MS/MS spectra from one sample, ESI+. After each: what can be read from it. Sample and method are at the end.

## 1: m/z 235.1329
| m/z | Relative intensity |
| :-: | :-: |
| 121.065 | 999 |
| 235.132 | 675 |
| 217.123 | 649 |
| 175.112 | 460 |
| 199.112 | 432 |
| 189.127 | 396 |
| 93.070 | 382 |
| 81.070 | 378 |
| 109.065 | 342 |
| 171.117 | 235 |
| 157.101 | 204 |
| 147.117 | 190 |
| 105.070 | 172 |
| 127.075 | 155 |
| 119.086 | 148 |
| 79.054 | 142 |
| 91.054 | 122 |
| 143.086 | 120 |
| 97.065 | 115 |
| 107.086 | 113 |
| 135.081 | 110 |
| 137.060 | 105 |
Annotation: Ion formula C14H19O3+; adduct and structure open. Confidence 1.00. Observed at 3.2 min.
Peak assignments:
- 79.054 = C6H7+
- 81.070 = C6H9+
- 91.054 = C7H7+
- 93.070 = C7H9+
- 97.065 = C6H9O+
- 105.070 = C8H9+
- 107.086 = C8H11+
- 109.065 = C7H9O+
- 119.086 = C9H11+
- 121.065 = C8H9O+
- 127.075 = C7H11O2+
- 135.081 = C9H11O+
- 137.060 = C8H9O2+ (loss of C6H10O)
- 143.086 = C11H11+ (loss of C3H8O3)
- 147.117 = C11H15+ (loss of C3H4O3)
- 157.101 = C12H13+ (loss of C2H6O3)
- 171.117 = C13H15+ (loss of CH2O2 + H2O)
- 175.112 = C12H15O+ (loss of C2H4O2)
- 189.127 = C13H17O+ (loss of CH2O2)
- 199.112 = C14H15O+ (loss of 2 H2O)
- 217.123 = C14H17O2+ (loss of H2O)
- 235.132 = C14H19O3+ (precursor)

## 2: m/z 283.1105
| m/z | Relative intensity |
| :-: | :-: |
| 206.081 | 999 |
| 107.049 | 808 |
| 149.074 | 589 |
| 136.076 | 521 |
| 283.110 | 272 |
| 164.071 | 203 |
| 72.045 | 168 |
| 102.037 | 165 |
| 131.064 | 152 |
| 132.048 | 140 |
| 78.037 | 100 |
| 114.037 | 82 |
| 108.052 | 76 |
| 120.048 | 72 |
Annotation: Likely formula C13H18N2O3S ([M+H]+, ion C13H19N2O3S+). Confidence 1.00. Observed at 3.2 min.
Candidates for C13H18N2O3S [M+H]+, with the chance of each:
- O=C(CCN=C(O)Cc1ccc(O)cc1)NCCS (in silico), p=0.12
- none of these, p=0.88
Peak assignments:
- 72.045 = C3H6NO+
- 78.037 = C2H8NS+
- 102.037 = C4H8NS+
- 107.049 = C7H7O+
- 114.037 = C5H8NS+
- 120.048 = C4H10NOS+
- 131.064 = C5H11N2S+
- 132.048 = C5H10NOS+
- 136.076 = C8H10NO+
- 149.074 = C5H13N2OS+
- 164.071 = C9H10NO2+
- 206.081 = C11H12NO3+ (loss of C2H7NS)
- 283.110 = C13H19N2O3S+ (precursor)

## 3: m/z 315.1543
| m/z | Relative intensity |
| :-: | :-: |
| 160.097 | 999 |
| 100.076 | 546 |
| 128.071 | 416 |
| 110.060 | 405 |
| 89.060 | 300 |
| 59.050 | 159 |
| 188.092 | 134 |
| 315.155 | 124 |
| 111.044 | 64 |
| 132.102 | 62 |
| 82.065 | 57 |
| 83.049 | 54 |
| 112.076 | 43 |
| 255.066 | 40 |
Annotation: Formula only (level 4): C14H22N2O6, [M+H]+. Observed at 3.2 min.
Peak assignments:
- 59.050 = C3H7O+
- 82.065 = C5H8N+
- 83.049 = C5H7O+
- 89.060 = C4H9O2+
- 100.076 = C5H10NO+
- 110.060 = C6H8NO+
- 111.044 = C6H7O2+
- 112.076 = C6H10NO+
- 128.071 = C6H10NO2+
- 132.102 = C6H14NO2+
- 160.097 = C7H14NO3+
- 188.092 = C8H14NO4+
- 315.155 = C14H23N2O6+ (precursor)

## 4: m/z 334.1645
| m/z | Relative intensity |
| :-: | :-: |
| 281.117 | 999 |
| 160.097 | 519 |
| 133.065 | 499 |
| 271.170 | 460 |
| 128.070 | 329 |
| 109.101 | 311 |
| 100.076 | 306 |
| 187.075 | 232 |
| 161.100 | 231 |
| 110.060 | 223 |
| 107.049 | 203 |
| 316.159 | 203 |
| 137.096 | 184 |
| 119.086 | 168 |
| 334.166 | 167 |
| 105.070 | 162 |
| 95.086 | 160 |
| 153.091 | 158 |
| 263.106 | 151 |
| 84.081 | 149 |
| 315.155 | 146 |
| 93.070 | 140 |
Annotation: Ion formula C18H24NO5+; adduct and structure open. Confidence 1.00. Observed at 3.3 min.
Peak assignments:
- 93.070 = C7H9+
- 95.086 = C7H11+
- 105.070 = C8H9+
- 107.049 = C7H7O+
- 109.101 = C8H13+
- 119.086 = C9H11+
- 133.065 = C9H9O+
- 137.096 = C9H13O+
- 153.091 = C9H13O2+
- 160.097 = C7H14NO3+
- 187.075 = C12H11O2+
- 263.106 = C18H15O2+ (loss of H9NO3)
- 281.117 = C18H17O3+ (loss of 2 H2O + NH3)
- 334.166 = C18H24NO5+ (precursor)

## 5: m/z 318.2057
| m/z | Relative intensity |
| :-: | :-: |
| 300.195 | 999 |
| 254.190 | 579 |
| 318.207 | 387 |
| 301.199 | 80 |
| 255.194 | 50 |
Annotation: Ion formula C19H28NO3+; adduct and structure open. Confidence 1.00. Observed at 3.3 min.
Peak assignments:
- 254.190 = C18H24N+ (loss of CH2O2 + H2O)
- 300.195 = C19H26NO2+ (loss of H2O)
- 318.207 = C19H28NO3+ (precursor)

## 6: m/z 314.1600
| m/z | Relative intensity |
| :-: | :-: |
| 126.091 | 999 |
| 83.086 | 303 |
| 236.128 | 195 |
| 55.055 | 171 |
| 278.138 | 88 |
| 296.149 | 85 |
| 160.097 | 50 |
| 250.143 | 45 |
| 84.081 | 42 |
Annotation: Ion formula C15H24NO6+; adduct and structure open. Likely class: Carboxylic acids and derivatives. Confidence 0.97. Observed at 3.3 min.
Peak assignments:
- 55.055 = C4H7+
- 83.086 = C6H11+
- 84.081 = C5H10N+
- 126.091 = C7H12NO+
- 160.097 = C7H14NO3+
- 236.128 = C13H18NO3+ (loss of C2H6O3)
- 250.143 = C14H20NO3+ (loss of CH2O2 + H2O)
- 278.138 = C15H20NO4+ (loss of 2 H2O)
- 296.149 = C15H22NO5+ (loss of H2O)

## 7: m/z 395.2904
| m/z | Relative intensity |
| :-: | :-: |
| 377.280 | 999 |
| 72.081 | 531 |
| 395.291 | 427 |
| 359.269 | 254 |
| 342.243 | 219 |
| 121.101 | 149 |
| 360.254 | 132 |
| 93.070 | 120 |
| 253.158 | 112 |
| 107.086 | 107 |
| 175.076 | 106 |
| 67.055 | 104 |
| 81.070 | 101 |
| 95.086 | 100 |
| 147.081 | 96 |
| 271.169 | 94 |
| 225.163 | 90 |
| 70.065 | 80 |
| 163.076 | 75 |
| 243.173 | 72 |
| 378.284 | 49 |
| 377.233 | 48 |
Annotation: Likely formula C22H38N2O4 ([M+H]+, ion C22H39N2O4+). Confidence 0.94. Observed at 3.3 min.
Peak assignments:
- 67.055 = C5H7+
- 70.065 = C4H8N+
- 72.081 = C4H10N+
- 81.070 = C6H9+
- 93.070 = C7H9+
- 95.086 = C7H11+
- 107.086 = C8H11+
- 121.101 = C9H13+
- 147.081 = C10H11O+
- 163.076 = C10H11O2+
- 175.076 = C11H11O2+
- 342.243 = C22H32NO2+ (loss of 2 H2O + NH3)
- 359.269 = C22H35N2O2+ (loss of 2 H2O)
- 360.254 = C22H34NO3+ (loss of H2O + NH3)
- 377.280 = C22H37N2O3+ (loss of H2O)
- 395.291 = C22H39N2O4+ (precursor)

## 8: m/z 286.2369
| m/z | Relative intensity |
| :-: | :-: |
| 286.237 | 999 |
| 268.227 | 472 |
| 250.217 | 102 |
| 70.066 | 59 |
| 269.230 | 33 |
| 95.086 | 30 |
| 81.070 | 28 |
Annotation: Likely formula C16H31NO3 ([M+H]+, ion C16H32NO3+). Confidence 0.83. Observed at 3.4 min.
Candidates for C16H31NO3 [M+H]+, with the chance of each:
- CC1NC(CCCCCCCCCC(=O)O)CCC1O (in silico), p=0.13
- none of these, p=0.87
Peak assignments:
- 70.066 = C4H8N+
- 81.070 = C6H9+
- 95.086 = C7H11+
- 250.217 = C16H28NO+ (loss of 2 H2O)
- 268.227 = C16H30NO2+ (loss of H2O)
- 286.237 = C16H32NO3+ (precursor)

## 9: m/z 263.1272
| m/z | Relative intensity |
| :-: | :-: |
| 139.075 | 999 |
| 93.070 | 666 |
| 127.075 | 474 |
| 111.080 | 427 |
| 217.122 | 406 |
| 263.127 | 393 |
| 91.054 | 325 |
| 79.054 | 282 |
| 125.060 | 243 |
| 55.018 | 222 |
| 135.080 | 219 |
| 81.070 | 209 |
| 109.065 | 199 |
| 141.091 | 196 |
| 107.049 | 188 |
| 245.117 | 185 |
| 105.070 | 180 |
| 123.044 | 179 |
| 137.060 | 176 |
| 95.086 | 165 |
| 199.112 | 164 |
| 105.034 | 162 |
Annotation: The ion is best explained as C15H19O4+. Observed at 3.4 min.
Peak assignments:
- 55.018 = C3H3O+
- 79.054 = C6H7+
- 81.070 = C6H9+
- 91.054 = C7H7+
- 93.070 = C7H9+
- 95.086 = C7H11+
- 105.034 = C7H5O+
- 105.070 = C8H9+
- 107.049 = C7H7O+
- 109.065 = C7H9O+
- 111.080 = C7H11O+
- 123.044 = C7H7O2+
- 125.060 = C7H9O2+
- 127.075 = C7H11O2+
- 135.080 = C9H11O+
- 137.060 = C8H9O2+
- 139.075 = C8H11O2+
- 141.091 = C8H13O2+
- 199.112 = C14H15O+ (loss of CH2O2 + H2O)
- 217.122 = C14H17O2+ (loss of CH2O2)
- 245.117 = C15H17O3+ (loss of H2O)
- 263.127 = C15H19O4+ (precursor)

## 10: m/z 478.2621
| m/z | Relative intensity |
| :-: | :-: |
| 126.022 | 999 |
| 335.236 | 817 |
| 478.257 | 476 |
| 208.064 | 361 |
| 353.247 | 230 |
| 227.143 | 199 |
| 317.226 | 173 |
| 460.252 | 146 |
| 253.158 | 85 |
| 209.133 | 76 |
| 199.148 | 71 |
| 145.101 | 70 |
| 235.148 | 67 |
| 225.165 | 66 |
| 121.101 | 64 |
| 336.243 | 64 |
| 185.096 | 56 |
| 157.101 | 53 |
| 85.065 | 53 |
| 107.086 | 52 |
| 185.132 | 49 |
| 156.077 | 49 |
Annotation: Ion formula C26H40NO5S+; adduct and structure open. Likely class: Steroids and steroid derivatives. Confidence 1.00. Observed at 3.5 min.
Peak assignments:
- 85.065 = C5H9O+
- 107.086 = C8H11+
- 121.101 = C9H13+
- 126.022 = C2H8NO3S+
- 145.101 = C11H13+
- 157.101 = C12H13+
- 185.096 = C13H13O+
- 185.132 = C14H17+
- 199.148 = C15H19+
- 208.064 = C7H14NO4S+
- 209.133 = C16H17+
- 227.143 = C16H19O+
- 235.148 = C18H19+
- 253.158 = C18H21O+
- 317.226 = C24H29+
- 335.236 = C24H31O+
- 353.247 = C24H33O2+
- 460.252 = C26H38NO4S+ (loss of H2O)
- 478.257 = C26H40NO5S+ (precursor)

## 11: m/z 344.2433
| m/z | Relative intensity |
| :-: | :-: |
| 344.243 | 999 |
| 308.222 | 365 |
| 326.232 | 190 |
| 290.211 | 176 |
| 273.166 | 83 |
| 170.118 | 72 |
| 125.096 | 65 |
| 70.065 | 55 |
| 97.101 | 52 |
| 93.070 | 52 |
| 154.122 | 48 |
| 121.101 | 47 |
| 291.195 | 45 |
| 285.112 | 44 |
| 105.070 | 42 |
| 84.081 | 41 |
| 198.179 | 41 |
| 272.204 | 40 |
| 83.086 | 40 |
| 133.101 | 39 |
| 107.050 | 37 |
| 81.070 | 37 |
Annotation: Likely formula C18H33NO5 ([M+H]+, ion C18H34NO5+). Confidence 0.71. Observed at 3.5 min.
Peak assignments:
- 70.065 = C4H8N+
- 81.070 = C6H9+
- 83.086 = C6H11+
- 84.081 = C5H10N+
- 93.070 = C7H9+
- 97.101 = C7H13+
- 105.070 = C8H9+
- 107.050 = C7H7O+
- 121.101 = C9H13+
- 125.096 = C8H13O+
- 133.101 = C10H13+
- 154.122 = C9H16NO+
- 170.118 = C9H16NO2+
- 290.211 = C18H28NO2+ (loss of 3 H2O)
- 291.195 = C18H27O3+ (loss of 2 H2O + NH3)
- 308.222 = C18H30NO3+ (loss of 2 H2O)
- 326.232 = C18H32NO4+ (loss of H2O)
- 344.243 = C18H34NO5+ (precursor)

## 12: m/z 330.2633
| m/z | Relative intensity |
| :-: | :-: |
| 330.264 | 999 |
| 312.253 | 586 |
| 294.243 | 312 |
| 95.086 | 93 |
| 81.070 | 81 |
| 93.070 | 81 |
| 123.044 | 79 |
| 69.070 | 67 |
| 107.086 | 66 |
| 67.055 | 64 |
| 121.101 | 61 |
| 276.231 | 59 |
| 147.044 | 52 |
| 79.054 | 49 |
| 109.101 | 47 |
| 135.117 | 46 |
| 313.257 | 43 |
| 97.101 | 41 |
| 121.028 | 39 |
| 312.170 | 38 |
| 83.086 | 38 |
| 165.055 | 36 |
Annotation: Likely formula C18H35NO4 ([M+H]+, ion C18H36NO4+). Confidence 0.80. Observed at 3.5 min.
Peak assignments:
- 67.055 = C5H7+
- 69.070 = C5H9+
- 79.054 = C6H7+
- 81.070 = C6H9+
- 83.086 = C6H11+
- 93.070 = C7H9+
- 95.086 = C7H11+
- 97.101 = C7H13+
- 107.086 = C8H11+
- 109.101 = C8H13+
- 121.028 = C7H5O2+
- 121.101 = C9H13+
- 123.044 = C7H7O2+
- 135.117 = C10H15+
- 294.243 = C18H32NO2+ (loss of 2 H2O)
- 312.253 = C18H34NO3+ (loss of H2O)
- 330.264 = C18H36NO4+ (precursor)

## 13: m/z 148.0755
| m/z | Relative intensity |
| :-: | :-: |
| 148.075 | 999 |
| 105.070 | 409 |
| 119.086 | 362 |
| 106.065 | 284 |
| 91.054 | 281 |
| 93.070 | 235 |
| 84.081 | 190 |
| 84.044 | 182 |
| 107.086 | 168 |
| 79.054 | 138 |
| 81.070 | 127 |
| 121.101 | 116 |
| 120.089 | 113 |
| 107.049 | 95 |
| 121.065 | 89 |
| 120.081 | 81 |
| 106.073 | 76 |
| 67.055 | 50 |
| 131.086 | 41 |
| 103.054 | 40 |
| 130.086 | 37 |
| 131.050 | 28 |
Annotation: Ion formula C9H10NO+; adduct and structure open. Confidence 0.99. Observed at 3.5 min.
Peak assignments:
- 67.055 = C5H7+ (loss of C4H3NO)
- 79.054 = C6H7+ (loss of C3H3NO)
- 81.070 = C6H9+ (loss of C3HNO)
- 84.044 = C4H6NO+ (loss of C5H4)
- 91.054 = C7H7+ (loss of C2H3NO)
- 93.070 = C7H9+ (loss of C2HNO)
- 103.054 = C8H7+ (loss of CH3NO)
- 105.070 = C8H9+ (loss of HNCO)
- 106.065 = C7H8N+ (loss of C2H2O)
- 107.049 = C7H7O+ (loss of C2H3N)
- 120.081 = C8H10N+ (loss of CO)
- 121.065 = C8H9O+ (loss of HCN)
- 131.050 = C9H7O+ (loss of NH3)
- 148.075 = C9H10NO+ (precursor)

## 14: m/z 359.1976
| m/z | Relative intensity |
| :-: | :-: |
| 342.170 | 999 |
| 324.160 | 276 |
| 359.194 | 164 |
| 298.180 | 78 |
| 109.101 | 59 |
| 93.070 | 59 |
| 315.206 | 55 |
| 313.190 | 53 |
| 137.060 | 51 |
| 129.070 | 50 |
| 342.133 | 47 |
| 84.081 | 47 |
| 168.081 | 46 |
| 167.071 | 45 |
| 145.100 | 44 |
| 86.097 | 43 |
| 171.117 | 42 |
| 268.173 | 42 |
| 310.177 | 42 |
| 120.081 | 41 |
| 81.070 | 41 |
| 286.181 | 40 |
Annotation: Ion formula C20H27N2O4+; adduct and structure open. Confidence 0.98. Observed at 3.5 min.
Peak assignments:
- 81.070 = C6H9+
- 84.081 = C5H10N+
- 86.097 = C5H12N+
- 93.070 = C7H9+
- 109.101 = C8H13+
- 120.081 = C8H10N+
- 129.070 = C10H9+
- 137.060 = C8H9O2+
- 145.100 = C11H13+
- 167.071 = C9H11O3+
- 168.081 = C12H10N+
- 171.117 = C13H15+
- 286.181 = C18H24NO2+ (loss of C2H3NO2)
- 298.180 = C19H24NO2+ (loss of CH3NO2)
- 313.190 = C19H25N2O2+ (loss of CH2O2)
- 315.206 = C19H27N2O2+ (loss of CO2)
- 324.160 = C20H22NO3+ (loss of H2O + NH3)
- 342.170 = C20H24NO4+ (loss of NH3)
- 359.194 = C20H27N2O4+ (precursor)

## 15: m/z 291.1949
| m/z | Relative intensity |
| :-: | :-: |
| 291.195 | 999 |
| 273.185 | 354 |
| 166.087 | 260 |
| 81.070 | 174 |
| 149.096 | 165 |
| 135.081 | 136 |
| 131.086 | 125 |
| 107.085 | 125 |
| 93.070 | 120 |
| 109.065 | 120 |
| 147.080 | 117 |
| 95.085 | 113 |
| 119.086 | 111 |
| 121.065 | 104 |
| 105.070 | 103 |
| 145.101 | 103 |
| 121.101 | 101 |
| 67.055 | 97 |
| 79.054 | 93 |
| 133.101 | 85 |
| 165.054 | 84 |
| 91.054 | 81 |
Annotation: Ion formula C18H27O3+; adduct and structure open. Confidence 0.97. Observed at 3.6 min.
Peak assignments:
- 67.055 = C5H7+
- 79.054 = C6H7+
- 81.070 = C6H9+
- 91.054 = C7H7+
- 93.070 = C7H9+
- 95.085 = C7H11+
- 105.070 = C8H9+
- 107.085 = C8H11+
- 109.065 = C7H9O+
- 119.086 = C9H11+
- 121.065 = C8H9O+
- 121.101 = C9H13+
- 131.086 = C10H11+
- 133.101 = C10H13+
- 135.081 = C9H11O+
- 145.101 = C11H13+
- 147.080 = C10H11O+
- 149.096 = C10H13O+
- 165.054 = C9H9O3+
- 273.185 = C18H25O2+ (loss of H2O)
- 291.195 = C18H27O3+ (precursor)

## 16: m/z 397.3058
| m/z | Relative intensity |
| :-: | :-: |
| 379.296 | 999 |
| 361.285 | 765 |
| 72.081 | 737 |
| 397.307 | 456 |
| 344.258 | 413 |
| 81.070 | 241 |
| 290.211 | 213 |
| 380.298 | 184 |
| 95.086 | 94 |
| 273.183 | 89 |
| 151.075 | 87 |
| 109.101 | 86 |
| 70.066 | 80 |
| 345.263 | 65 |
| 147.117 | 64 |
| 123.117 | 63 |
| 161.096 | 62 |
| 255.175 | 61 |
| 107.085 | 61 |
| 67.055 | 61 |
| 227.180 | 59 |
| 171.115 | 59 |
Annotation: Likely formula C22H40N2O4 ([M+H]+, ion C22H41N2O4+). Confidence 0.95. Observed at 3.6 min.
Peak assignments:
- 67.055 = C5H7+
- 70.066 = C4H8N+
- 72.081 = C4H10N+
- 81.070 = C6H9+
- 95.086 = C7H11+
- 107.085 = C8H11+
- 109.101 = C8H13+
- 123.117 = C9H15+
- 147.117 = C11H15+
- 151.075 = C9H11O2+
- 161.096 = C11H13O+
- 344.258 = C22H34NO2+ (loss of 2 H2O + NH3)
- 361.285 = C22H37N2O2+ (loss of 2 H2O)
- 379.296 = C22H39N2O3+ (loss of H2O)
- 397.307 = C22H41N2O4+ (precursor)

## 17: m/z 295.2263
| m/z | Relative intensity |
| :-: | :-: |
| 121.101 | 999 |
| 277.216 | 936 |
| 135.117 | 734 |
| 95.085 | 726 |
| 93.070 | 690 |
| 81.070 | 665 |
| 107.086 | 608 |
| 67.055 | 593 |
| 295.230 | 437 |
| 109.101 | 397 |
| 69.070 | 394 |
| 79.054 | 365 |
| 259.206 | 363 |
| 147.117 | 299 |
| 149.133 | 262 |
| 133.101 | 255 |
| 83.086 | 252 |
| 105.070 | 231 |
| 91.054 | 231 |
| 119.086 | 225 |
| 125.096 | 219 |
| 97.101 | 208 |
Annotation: Ion formula C18H31O3+; adduct and structure open. Confidence 1.00. Observed at 3.6 min.
Peak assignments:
- 67.055 = C5H7+
- 69.070 = C5H9+
- 79.054 = C6H7+
- 81.070 = C6H9+
- 83.086 = C6H11+
- 91.054 = C7H7+
- 93.070 = C7H9+
- 95.085 = C7H11+
- 97.101 = C7H13+
- 105.070 = C8H9+
- 107.086 = C8H11+
- 109.101 = C8H13+
- 119.086 = C9H11+
- 121.101 = C9H13+
- 125.096 = C8H13O+
- 133.101 = C10H13+
- 135.117 = C10H15+
- 147.117 = C11H15+
- 149.133 = C11H17+
- 259.206 = C18H27O+ (loss of 2 H2O)
- 277.216 = C18H29O2+ (loss of H2O)
- 295.230 = C18H31O3+ (precursor)

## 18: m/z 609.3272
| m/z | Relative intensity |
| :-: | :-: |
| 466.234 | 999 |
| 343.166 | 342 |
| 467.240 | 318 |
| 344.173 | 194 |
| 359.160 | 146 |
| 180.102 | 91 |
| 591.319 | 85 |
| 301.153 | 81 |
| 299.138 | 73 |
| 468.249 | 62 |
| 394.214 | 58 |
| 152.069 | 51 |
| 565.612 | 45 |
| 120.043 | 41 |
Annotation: Likely formula C33H44N4O7 ([M+H]+, ion C33H45N4O7+). Confidence 0.99. Observed at 3.6 min.
Peak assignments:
- 180.102 = C10H14NO2+
- 299.138 = C17H19N2O3+
- 343.166 = C19H23N2O4+
- 344.173 = C19H24N2O4+•
- 359.160 = C19H23N2O5+
- 466.234 = C26H32N3O5+
- 468.249 = C26H34N3O5+
- 591.319 = C33H43N4O6+ (loss of H2O)

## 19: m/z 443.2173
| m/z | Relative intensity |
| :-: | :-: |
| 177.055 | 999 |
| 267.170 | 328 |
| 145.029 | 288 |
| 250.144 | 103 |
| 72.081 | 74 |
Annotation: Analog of Diferuloyl putrescine (COc1cc(C=CC(=O)NCCCCNC(=O)C=Cc2ccc(O)c(OC)c2)ccc1O); mass difference +2.0157, +H2. So [M+H]+ of C24H30N2O6. Likely change: two more hydrogens (a reduced form). The scaffold is a hypothesis. Observed at 3.6 min.
Peak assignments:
- 145.029 = C9H5O2+
- 177.055 = C10H9O3+
- 250.144 = C14H20NO3+
- 267.170 = C14H23N2O3+

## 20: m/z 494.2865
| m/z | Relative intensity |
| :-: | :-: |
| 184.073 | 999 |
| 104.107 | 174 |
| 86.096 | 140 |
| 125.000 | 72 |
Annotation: Ion formula C23H45NO8P+; adduct and structure open. Likely class: Glycerophospholipids. Confidence 0.99. Observed at 3.6 min.
Peak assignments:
- 86.096 = C5H12N+
- 104.107 = C5H14NO+
- 125.000 = C2H6O4P+
- 184.073 = C5H15NO4P+

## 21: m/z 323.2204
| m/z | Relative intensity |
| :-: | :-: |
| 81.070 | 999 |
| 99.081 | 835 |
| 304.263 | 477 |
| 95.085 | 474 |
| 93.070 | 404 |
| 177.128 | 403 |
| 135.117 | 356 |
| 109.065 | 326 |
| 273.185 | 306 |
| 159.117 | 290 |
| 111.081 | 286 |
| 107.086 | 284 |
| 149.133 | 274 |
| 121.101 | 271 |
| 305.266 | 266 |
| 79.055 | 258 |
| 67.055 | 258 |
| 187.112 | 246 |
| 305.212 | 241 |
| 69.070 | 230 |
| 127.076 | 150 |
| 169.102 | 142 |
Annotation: Ion formula C19H31O4+; adduct and structure open. Confidence 1.00. Observed at 3.6 min.
Peak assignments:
- 67.055 = C5H7+
- 69.070 = C5H9+
- 79.055 = C6H7+
- 81.070 = C6H9+
- 93.070 = C7H9+
- 95.085 = C7H11+
- 99.081 = C6H11O+
- 107.086 = C8H11+
- 109.065 = C7H9O+
- 111.081 = C7H11O+
- 121.101 = C9H13+
- 127.076 = C7H11O2+
- 135.117 = C10H15+
- 149.133 = C11H17+
- 159.117 = C12H15+
- 169.102 = C13H13+
- 177.128 = C12H17O+
- 273.185 = C18H25O2+ (loss of CH6O2)
- 305.212 = C19H29O3+ (loss of H2O)

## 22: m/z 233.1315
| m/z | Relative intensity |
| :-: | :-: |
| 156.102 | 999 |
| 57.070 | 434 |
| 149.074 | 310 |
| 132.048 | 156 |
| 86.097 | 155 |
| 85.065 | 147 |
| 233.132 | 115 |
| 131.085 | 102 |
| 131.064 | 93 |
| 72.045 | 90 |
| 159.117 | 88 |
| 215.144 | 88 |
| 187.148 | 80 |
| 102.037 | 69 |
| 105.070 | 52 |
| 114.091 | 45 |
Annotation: Likely formula C10H20N2O2S ([M+H]+, ion C10H21N2O2S+). Likely class: Carboxylic acids and derivatives. Confidence 0.97. Observed at 3.8 min.
Candidates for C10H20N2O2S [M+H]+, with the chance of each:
- CCC(C)C(=O)NCCC(=O)NCCS (in silico), p=0.15
- none of these, p=0.85
Peak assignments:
- 57.070 = C4H9+
- 72.045 = C3H6NO+
- 85.065 = C5H9O+
- 86.097 = C5H12N+
- 102.037 = C4H8NS+
- 105.070 = C8H9+
- 114.091 = C6H12NO+
- 131.064 = C5H11N2S+
- 131.085 = C10H11+
- 132.048 = C5H10NOS+
- 149.074 = C5H13N2OS+ (loss of C5H8O)
- 156.102 = C8H14NO2+ (loss of C2H7NS)
- 233.132 = C10H21N2O2S+ (precursor)

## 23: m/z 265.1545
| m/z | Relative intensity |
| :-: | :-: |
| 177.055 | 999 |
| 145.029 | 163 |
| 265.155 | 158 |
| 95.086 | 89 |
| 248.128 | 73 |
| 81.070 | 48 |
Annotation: Level 3: C14H20N2O3 | [M+H]+ | Feruloylputrescine or isomer | COc1cc(C=CC(=O)NCCCCN)ccc1O. (Phenylpropanoids and polyketides / Cinnamic acids and derivatives). Observed at 3.8 min.
Peak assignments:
- 145.029 = C9H5O2+
- 177.055 = C10H9O3+ (loss of C4H12N2)
- 248.128 = C14H18NO3+ (loss of NH3)
- 265.155 = C14H21N2O3+ (precursor)

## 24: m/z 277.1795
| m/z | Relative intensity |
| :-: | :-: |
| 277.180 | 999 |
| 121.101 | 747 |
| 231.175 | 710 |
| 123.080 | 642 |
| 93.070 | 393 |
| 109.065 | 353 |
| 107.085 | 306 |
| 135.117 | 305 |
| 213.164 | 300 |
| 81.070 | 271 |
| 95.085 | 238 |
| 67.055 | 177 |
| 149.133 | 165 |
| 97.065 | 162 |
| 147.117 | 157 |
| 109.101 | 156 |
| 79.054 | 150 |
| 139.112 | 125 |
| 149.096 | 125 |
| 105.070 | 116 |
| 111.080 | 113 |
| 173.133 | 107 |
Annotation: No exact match. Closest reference: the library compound, C=C1CCC2C(C)(C(=O)O)CCCC2(C)C1CCC(=CCO)CO ([M+H-H2O]+ 319.2268), shifted by -42.0470 (-C3H6). Ion formula C17H25O3+. Treat the relationship as a lead only. Observed at 3.8 min.
Peak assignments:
- 67.055 = C5H7+
- 79.054 = C6H7+
- 81.070 = C6H9+
- 93.070 = C7H9+
- 95.085 = C7H11+
- 97.065 = C6H9O+
- 105.070 = C8H9+
- 107.085 = C8H11+
- 109.065 = C7H9O+
- 109.101 = C8H13+
- 121.101 = C9H13+
- 123.080 = C8H11O+
- 135.117 = C10H15+
- 147.117 = C11H15+
- 149.096 = C10H13O+
- 149.133 = C11H17+
- 173.133 = C13H17+
- 213.164 = C16H21+ (loss of CH2O2 + H2O)
- 231.175 = C16H23O+ (loss of CH2O2)
- 277.180 = C17H25O3+ (precursor)

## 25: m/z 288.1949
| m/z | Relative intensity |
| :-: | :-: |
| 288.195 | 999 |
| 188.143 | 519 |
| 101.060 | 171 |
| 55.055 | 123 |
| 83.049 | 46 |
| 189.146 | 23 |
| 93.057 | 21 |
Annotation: Best ion formula, uncertain: C18H26NO2+. This ion alone may not settle the call. Confidence 0.72. Observed at 3.9 min.
Peak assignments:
- 55.055 = C4H7+
- 83.049 = C5H7O+
- 101.060 = C5H9O2+
- 188.143 = C13H18N+
- 288.195 = C18H26NO2+ (precursor)

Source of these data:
Organism or sample type: Mus musculus
Instrument: Q Exactive
Study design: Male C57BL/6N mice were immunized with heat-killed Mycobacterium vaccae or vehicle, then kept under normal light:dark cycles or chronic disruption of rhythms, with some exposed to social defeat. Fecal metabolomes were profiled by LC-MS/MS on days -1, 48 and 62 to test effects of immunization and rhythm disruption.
Preparation in this study: Fecal pellets extracted in 50% methanol with bead homogenization, dried and resuspended in 50% methanol with sulfadimethoxine. Injected 5 uL on a C18 Kinetex column, water/acetonitrile with formic acid, Q Exactive positive mode DDA.
Run details: social defeat: SHC; latitude and longitude as deposited: 40.10 N, 107.25 W; setting: chronic disruption of rhythms; method: C18 reverse phase, positive mode, Q Exactive; strain: C57BL/6N; time: day 48; treatment: vehicle (borate-buffered saline); material: feces
Project: ONR Primary - Stool
